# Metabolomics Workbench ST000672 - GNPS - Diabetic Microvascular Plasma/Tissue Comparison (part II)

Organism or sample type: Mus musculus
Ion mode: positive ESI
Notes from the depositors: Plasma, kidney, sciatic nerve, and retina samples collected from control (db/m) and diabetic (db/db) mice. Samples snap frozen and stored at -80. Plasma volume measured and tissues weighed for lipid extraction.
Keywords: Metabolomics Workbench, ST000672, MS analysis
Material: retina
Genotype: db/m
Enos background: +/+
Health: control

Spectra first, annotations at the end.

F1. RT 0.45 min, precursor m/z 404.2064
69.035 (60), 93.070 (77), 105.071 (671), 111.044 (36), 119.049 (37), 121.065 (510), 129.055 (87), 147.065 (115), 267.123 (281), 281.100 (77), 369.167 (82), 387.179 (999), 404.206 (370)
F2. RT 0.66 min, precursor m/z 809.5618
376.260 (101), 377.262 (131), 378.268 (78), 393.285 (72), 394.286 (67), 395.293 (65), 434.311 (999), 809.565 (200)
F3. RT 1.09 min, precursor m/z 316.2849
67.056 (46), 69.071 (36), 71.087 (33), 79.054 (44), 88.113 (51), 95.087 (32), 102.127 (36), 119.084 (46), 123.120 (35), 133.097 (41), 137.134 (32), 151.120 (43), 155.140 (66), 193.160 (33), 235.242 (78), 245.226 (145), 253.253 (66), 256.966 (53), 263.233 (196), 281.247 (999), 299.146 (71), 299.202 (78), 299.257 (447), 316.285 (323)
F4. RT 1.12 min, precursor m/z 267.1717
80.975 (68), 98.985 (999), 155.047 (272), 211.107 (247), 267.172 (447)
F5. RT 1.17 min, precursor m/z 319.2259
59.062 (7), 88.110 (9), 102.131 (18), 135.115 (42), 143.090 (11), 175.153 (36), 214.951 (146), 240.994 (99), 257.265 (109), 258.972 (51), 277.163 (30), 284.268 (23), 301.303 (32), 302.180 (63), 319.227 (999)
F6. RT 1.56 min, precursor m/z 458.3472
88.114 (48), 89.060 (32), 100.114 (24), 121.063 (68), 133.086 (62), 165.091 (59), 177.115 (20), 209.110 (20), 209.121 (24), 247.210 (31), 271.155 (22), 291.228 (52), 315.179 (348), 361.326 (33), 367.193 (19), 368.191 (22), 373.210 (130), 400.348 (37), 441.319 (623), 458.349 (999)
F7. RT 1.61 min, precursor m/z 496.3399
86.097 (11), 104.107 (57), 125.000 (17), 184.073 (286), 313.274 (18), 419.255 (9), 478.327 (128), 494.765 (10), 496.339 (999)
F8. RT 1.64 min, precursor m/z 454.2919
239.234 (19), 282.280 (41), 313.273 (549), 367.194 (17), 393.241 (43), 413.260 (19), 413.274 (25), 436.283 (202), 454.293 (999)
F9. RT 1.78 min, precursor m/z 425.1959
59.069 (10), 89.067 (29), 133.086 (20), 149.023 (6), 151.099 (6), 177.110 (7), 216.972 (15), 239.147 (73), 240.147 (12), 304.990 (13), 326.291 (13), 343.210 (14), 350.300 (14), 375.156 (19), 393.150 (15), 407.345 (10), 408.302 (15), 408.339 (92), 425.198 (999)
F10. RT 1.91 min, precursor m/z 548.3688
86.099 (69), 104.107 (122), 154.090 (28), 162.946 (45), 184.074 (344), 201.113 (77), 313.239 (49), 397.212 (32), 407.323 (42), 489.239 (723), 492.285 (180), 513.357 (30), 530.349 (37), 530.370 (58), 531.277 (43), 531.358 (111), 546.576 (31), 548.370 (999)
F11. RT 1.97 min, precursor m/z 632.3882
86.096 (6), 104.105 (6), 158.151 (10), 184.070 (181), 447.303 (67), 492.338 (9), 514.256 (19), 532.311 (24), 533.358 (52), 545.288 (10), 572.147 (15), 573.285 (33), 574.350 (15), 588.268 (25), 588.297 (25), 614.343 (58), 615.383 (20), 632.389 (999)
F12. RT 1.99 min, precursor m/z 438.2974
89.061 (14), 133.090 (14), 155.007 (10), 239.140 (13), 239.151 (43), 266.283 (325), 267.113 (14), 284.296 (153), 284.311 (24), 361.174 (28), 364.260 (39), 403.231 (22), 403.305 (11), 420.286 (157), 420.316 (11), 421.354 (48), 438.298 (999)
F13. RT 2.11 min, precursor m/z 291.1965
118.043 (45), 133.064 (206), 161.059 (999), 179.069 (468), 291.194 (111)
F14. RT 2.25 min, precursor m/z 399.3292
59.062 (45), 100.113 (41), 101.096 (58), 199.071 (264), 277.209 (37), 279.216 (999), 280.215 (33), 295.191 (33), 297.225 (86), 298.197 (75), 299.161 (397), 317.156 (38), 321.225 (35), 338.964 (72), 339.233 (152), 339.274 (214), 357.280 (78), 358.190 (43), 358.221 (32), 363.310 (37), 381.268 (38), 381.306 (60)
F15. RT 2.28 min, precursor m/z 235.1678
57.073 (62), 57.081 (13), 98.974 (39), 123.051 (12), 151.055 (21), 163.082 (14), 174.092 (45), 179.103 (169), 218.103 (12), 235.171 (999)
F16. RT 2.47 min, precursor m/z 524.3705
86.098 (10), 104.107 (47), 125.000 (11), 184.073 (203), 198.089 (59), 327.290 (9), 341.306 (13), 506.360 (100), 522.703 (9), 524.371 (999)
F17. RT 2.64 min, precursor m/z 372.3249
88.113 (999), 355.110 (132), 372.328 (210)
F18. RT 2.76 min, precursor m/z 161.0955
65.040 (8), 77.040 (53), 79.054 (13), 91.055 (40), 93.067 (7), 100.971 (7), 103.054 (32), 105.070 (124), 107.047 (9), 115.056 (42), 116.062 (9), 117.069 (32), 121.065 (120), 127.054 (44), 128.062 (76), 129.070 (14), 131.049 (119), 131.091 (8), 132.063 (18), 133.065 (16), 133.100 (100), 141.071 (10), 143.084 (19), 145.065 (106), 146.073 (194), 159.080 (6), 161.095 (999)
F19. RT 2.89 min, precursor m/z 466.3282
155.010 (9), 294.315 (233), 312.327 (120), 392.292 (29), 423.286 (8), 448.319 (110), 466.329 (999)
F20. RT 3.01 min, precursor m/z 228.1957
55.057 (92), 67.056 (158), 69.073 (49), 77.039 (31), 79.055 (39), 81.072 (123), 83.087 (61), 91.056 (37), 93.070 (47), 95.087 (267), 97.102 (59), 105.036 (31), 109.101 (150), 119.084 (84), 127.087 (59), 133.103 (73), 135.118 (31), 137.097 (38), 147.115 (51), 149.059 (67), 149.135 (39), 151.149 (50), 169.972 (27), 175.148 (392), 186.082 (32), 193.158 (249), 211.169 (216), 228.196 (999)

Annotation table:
F1 (404.2064): C22H30NO6+; most likely C22H26O6 as [M+NH4]+. No structure assigned.
Structure candidates for C22H26O6 [M+NH4]+, most likely first: Cc1ccc(C2OC3COC(c4ccc(C)cc4)OC3C(C(O)CO)O2)cc1, p=47%; Cc1cccc(C2OC3COC(c4cccc(C)c4)OC3C(C(O)CO)O2)c1, p=6%; Cc1ccccc1C1OC2COC(c3ccccc3C)OC2C(C(O)CO)O1, p=5%; Cc1ccc(C2OCC(C3OC(c4ccc(C)cc4)OC3C(O)CO)O2)cc1, p=4%; something else, p=38%
Annotated peaks: 93.070 C7H9+; 105.071 C8H9+; 121.065 C8H9O+; 129.055 C6H9O3+; 147.065 C6H11O4+; 267.123 C14H19O5+ (C8H11NO lost); 281.100 C14H17O6+ (C8H13N lost); 369.167 C22H25O5+ (H2O + NH3 lost); 387.179 C22H27O6+ (NH3 lost); 404.206 C22H30NO6+ precursor
F2 (809.5618): No confident match or formula.
F3 (316.2849): C18H38NO3+; most likely C18H34O3 as [M+NH4]+. No structure assigned. Likely class: Fatty Acyls. Confidence 0.95.
Structure candidates for C18H34O3 [M+NH4]+, most likely first: 10-Oxooctadecanoic acid, CCCCCCCCC(=O)CCCCCCCCC(=O)O, p=19%; FA 18:1+1O, CCCCCCCCC1OC1CCCCCCCC(=O)O, p=13%; 9-Oxooctadecanoic acid, CCCCCCCCCC(=O)CCCCCCCC(=O)O, p=10%; 8-oxo-octadecanoic acid, CCCCCCCCCCC(=O)CCCCCCC(=O)O, p=3%; 12-Oxooctadecanoic acid, CCCCCCC(=O)CCCCCCCCCCC(=O)O, p=3%; something else, p=52%
Annotated peaks: 79.054 C6H7+; 235.242 C17H31+ (CH7NO3 lost); 245.226 C18H29+ (H9NO3 lost); 253.253 C17H33O+ (CH5NO2 lost); 281.247 C18H33O2+ (H2O + NH3 lost); 299.257 C18H35O3+ (NH3 lost); 316.285 C18H38NO3+ precursor
F4 (267.1717): Tributyl phosphate, CCCCOP(=O)(OCCCC)OCCCC; C12H27O4P, [M+H]+. No standard was run. Likely class: Organic phosphoric acids and derivatives.
Structure candidates for C12H27O4P [M+H]+, most likely first: Tributyl phosphate, CCCCOP(=O)(OCCCC)OCCCC, p=92%; something else, p=8%
Annotated peaks: 98.985 H4O4P+ (C12H24 lost); 155.047 C4H12O4P+ (C8H16 lost); 267.172 C12H28O4P+ precursor
F5 (319.2259): Unassigned.
F6 (458.3472): C25H48NO6+; most likely C25H44O6 as [M+NH4]+. No structure assigned. Confidence 0.96.
Structure candidates for C25H44O6 [M+NH4]+, most likely first: CCCCCCC(C)(C)c1ccc(OCCOCCOCCOCCOCCO)cc1, p=50%; CCCCCCCCCc1ccc(OCCOCCOCCOCCOCCO)cc1, p=6%; CCC(C)CCC(CC)c1ccc(OCCOCCOCCOCCOCCO)cc1, p=4%; CCCCCC(C)(CC)c1ccc(OCCOCCOCCOCCOCCO)cc1, p=4%; something else, p=36%
Annotated peaks: 165.091 C10H13O2+; 315.179 C16H27O6+ (C9H21N lost); 441.319 C25H45O6+ (NH3 lost); 458.349 C25H48NO6+ precursor
F7 (496.3399): Lipid: LPC 16:0 (C24H50NO7P, [M+H]+).
Annotated peaks: 104.107 C5H14NO+; 125.000 C2H6O4P+; 184.073 C5H15NO4P+; 313.274 C19H37O3+ (C5H14NO4P lost); 478.327 C24H49NO6P+ (H2O lost); 496.339 C24H51NO7P+ precursor
F8 (454.2919): [M+H]+ of LPE 16:0, C21H44NO7P (rule-based lipid annotation). The spectrum gives chain length, not branching or attachment site.
Annotated peaks: 282.280 C18H36NO+ (C3H9O6P lost); 313.273 C19H37O3+ (C2H8NO4P lost); 393.241 C19H38O6P+ (C2H7NO lost); 436.283 C21H43NO6P+ (H2O lost); 454.293 C21H45NO7P+ precursor
F9 (425.1959): No annotation.
F10 (548.3688): [M+H]+ of LPC 20:2, C28H54NO7P (rule-based lipid annotation).
Annotated peaks: 104.107 C5H14NO+; 184.074 C5H15NO4P+; 201.113 C10H17O4+; 313.239 C18H33O4+; 548.370 C28H55NO7P+ precursor
F11 (632.3882): No confident match or formula.
F12 (438.2974): Lipid LPE O-16:1 (C21H44NO6P, [M+H]+); chains and positions are not fixed.
Annotated peaks: 239.151 C13H21NO3+•; 266.283 C18H36N+ (C3H9O6P lost); 284.296 C18H38NO+ (C3H7O5P lost); 364.260 C18H39NO4P+ (C3H6O2 lost); 420.286 C21H43NO5P+ (H2O lost); 438.298 C21H45NO6P+ precursor
F13 (291.1965): Octinoxate, CCCCC(CC)COC(=O)C=Cc1ccc(OC)cc1; C18H26O3, [M+H]+. No standard was run. Likely class: Cinnamic acids and derivatives.
Structure candidates for C18H26O3 [M+H]+, most likely first: Octinoxate, CCCCC(CC)COC(=O)C=Cc1ccc(OC)cc1, p=99%; something else, p=1%
Annotated peaks: 133.064 C9H9O+ (piece *C=Cc1ccc(OC)cc1); 161.059 C10H9O2+ (piece *C(=O)C=Cc1ccc(OC)cc1); 291.194 C18H27O3+ precursor
F14 (399.3292): Unassigned.
F15 (235.1678): Not annotated.
F16 (524.3705): [M+H]+ of LPC 18:0, C26H54NO7P (rule-based lipid annotation). Branching and the place of the chain on the backbone are not determined.
Annotated peaks: 104.107 C5H14NO+; 125.000 C2H6O4P+; 184.073 C5H15NO4P+; 198.089 C6H17NO4P+; 327.290 C20H39O3+ (C6H16NO4P lost); 341.306 C21H41O3+ (C5H14NO4P lost); 506.360 C26H53NO6P+ (H2O lost); 524.371 C26H55NO7P+ precursor
F17 (372.3249): No confident match or formula.
F18 (161.0955): The ion is C11H13O+. Confidence 1.00.
Annotated peaks: 65.040 C5H5+ (C6H8O lost); 79.054 C6H7+ (C5H6O lost); 91.055 C7H7+ (C4H6O lost); 103.054 C8H7+ (C3H6O lost); 105.070 C8H9+ (C3H4O lost); 117.069 C9H9+ (C2H4O lost); 121.065 C8H9O+ (C3H4 lost); 127.054 C10H7+ (CH6O lost); 128.062 C10H8+•; 129.070 C10H9+ (CH4O lost); 131.049 C9H7O+ (C2H6 lost); 133.065 C9H9O+ (C2H4 lost); 145.065 C10H9O+ (CH4 lost); 146.073 C10H10O+•; 161.095 C11H13O+ precursor
F19 (466.3282): C23H49NO6P+; most likely C23H48NO6P as [M+H]+. No structure assigned. Confidence 0.98.
Annotated peaks: 294.315 C20H40N+ (C3H9O6P lost); 312.327 C20H42NO+ (C3H7O5P lost); 392.292 C20H43NO4P+ (C3H6O2 lost); 448.319 C23H47NO5P+ (H2O lost); 466.329 C23H49NO6P+ precursor
F20 (228.1957): The ion is C13H26NO2+. Likely class: Fatty Acyls.
Annotated peaks: 77.039 C6H5+ (C7H21NO2 lost); 79.055 C6H7+ (C7H19NO2 lost); 93.070 C7H9+ (C6H17NO2 lost); 97.102 C7H13+ (C6H13NO2 lost); 109.101 C8H13+ (C5H13NO2 lost); 135.118 C10H15+ (C3H11NO2 lost); 151.149 C11H19+ (C2H7NO2 lost); 175.148 C13H19+ (2 H2O + NH3 lost); 193.158 C13H21O+ (H2O + NH3 lost); 211.169 C13H23O2+ (NH3 lost); 228.196 C13H26NO2+ precursor
